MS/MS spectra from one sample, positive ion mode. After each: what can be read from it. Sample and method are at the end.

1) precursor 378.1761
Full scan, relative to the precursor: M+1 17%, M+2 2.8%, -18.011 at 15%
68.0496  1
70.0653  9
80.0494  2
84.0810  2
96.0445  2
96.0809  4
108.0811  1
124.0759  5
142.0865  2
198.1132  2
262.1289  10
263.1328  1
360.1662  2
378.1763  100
Best ion formula, uncertain: C16H28NO9+. Observed at 23.0 min. Collision energy 53.
Peak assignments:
- 378.1763 precursor
- 360.1662 C16H26NO8+ loss of H2O
- 262.1289 C11H20NO6+ loss of C5H8O3
- 198.1132 C10H16NO3+ loss of C6H12O6
- 142.0865 C7H12NO2+
- 124.0759 C7H10NO+
- 108.0811 C7H10N+
- 96.0809 C6H10N+
- 96.0445 C5H6NO+
- 84.0810 C5H10N+
- 80.0494 C5H6N+
- 70.0653 C4H8N+
- 68.0496 C4H6N+

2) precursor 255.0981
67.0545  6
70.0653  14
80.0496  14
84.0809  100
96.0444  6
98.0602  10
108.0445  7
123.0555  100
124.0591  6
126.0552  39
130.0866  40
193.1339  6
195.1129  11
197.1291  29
Nicotinamide riboside, NC(=O)c1ccc[n+](C2OC(CO)C(O)C2O)c1 or a close isomer (C11H15N2O5, [M]+). Observed at 23.0 min. Collision energy 53.
Structure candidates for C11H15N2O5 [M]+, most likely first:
- Nicotinamide riboside, NC(=O)c1ccc[n+](C2OC(CO)C(O)C2O)c1 (0.42)
- not listed (0.58)
Peak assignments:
- 130.0866 C6H12NO2+ loss of C5H3NO3
- 126.0552 C6H8NO2+ loss of C5H7NO3
- 123.0555 C6H7N2O+ loss of C5H8O4
- 108.0445 C6H6NO+ loss of C5H9NO4
- 98.0602 C5H8NO+ loss of C6H7NO4
- 96.0444 C5H6NO+ loss of C6H9NO4
- 84.0809 C5H10N+ loss of C6H5NO5
- 80.0496 C5H6N+ loss of C6H9NO5
- 70.0653 C4H8N+ loss of C7H7NO5
- 67.0545 C5H7+ loss of C6H8N2O5

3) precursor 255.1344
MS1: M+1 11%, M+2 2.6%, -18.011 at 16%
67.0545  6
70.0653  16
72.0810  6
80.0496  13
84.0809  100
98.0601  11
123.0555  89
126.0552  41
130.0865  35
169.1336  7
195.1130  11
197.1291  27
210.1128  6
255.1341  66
Ion C12H19N2O4+, likely [M]+ of C12H19N2O4; structure open. Observed at 23.0 min. Collision energy 53.
Structure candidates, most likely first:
- Pyridosine, Cc1cc(=O)c(O)cn1CCCCC(N)C(=O)O as [M+H]+ (0.11)
- NC(CCCC[n+]1cc(O)cc(CO)c1)C(=O)O as [M]+ (0.04)
- not listed (0.85)
Peak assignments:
- 255.1341 precursor
- 210.1128 C11H16NO3+ loss of CH3NO
- 197.1291 C10H17N2O2+ loss of C2H2O2
- 195.1130 C10H15N2O2+ loss of C2H4O2
- 169.1336 C9H17N2O+ loss of C3H2O3
- 130.0865 C6H12NO2+ loss of C6H7NO2
- 126.0552 C6H8NO2+ loss of C6H11NO2
- 123.0555 C6H7N2O+ loss of C6H12O3
- 98.0601 C5H8NO+ loss of C7H11NO3
- 84.0809 C5H10N+ loss of C7H9NO4
- 80.0496 C5H6N+ loss of C7H13NO4
- 72.0810 C4H10N+ loss of C8H9NO4
- 70.0653 C4H8N+ loss of C8H11NO4
- 67.0545 C5H7+ loss of C7H12N2O4

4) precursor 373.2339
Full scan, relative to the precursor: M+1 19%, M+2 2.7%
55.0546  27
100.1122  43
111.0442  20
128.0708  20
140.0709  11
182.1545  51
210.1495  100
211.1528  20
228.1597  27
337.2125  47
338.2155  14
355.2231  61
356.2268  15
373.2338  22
Ion C18H33N2O6+, likely [M+H]+ of C18H32N2O6; structure open. Observed at 22.9 min. Collision energy 53.
Structure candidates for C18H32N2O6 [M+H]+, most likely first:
- O=C(O)CCCCC(=O)NCCCCCCNC(=O)CCCCC(=O)O (0.62)
- not listed (0.38)
Peak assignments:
- 373.2338 precursor
- 355.2231 C18H31N2O5+ loss of H2O
- 337.2125 C18H29N2O4+ loss of 2 H2O
- 228.1597 C12H22NO3+ loss of C6H11NO3
- 210.1495 C12H20NO2+ loss of C6H13NO4
- 182.1545 C11H20NO+ loss of C7H13NO5
- 140.0709 C7H10NO2+
- 128.0708 C6H10NO2+
- 111.0442 C6H7O2+
- 100.1122 C6H14N+
- 55.0546 C4H7+

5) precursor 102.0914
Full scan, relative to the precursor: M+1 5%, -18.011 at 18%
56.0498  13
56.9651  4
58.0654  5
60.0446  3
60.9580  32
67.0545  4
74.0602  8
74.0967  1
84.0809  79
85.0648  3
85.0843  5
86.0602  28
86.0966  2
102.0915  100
The ion is C5H12NO+. Observed at 23.0 min. Collision energy 53.
Peak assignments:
- 102.0915 precursor
- 86.0602 C4H8NO+ loss of CH4
- 85.0648 C5H9O+ loss of NH3
- 84.0809 C5H10N+ loss of H2O
- 74.0602 C3H8NO+ loss of C2H4
- 67.0545 C5H7+ loss of H2O + NH3
- 58.0654 C3H8N+ loss of C2H4O
- 56.0498 C3H6N+ loss of C2H6O

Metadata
Source given for the study: Mus musculus
Instrument: Thermo Q Exactive Orbitrap
Study design: Germ-free NOD mice were colonized with stool microbiota from human trial participants who did or did not respond to short-chain fatty acid biotherapy. Stool metabolomes of the pups were compared between mice receiving responder and non-responder microbiota.
Sample: material: Feces; chromatography: HILIC; Merck SeQuant ZIC-pHILIC (150 x 2.1mm,5um)
Dataset: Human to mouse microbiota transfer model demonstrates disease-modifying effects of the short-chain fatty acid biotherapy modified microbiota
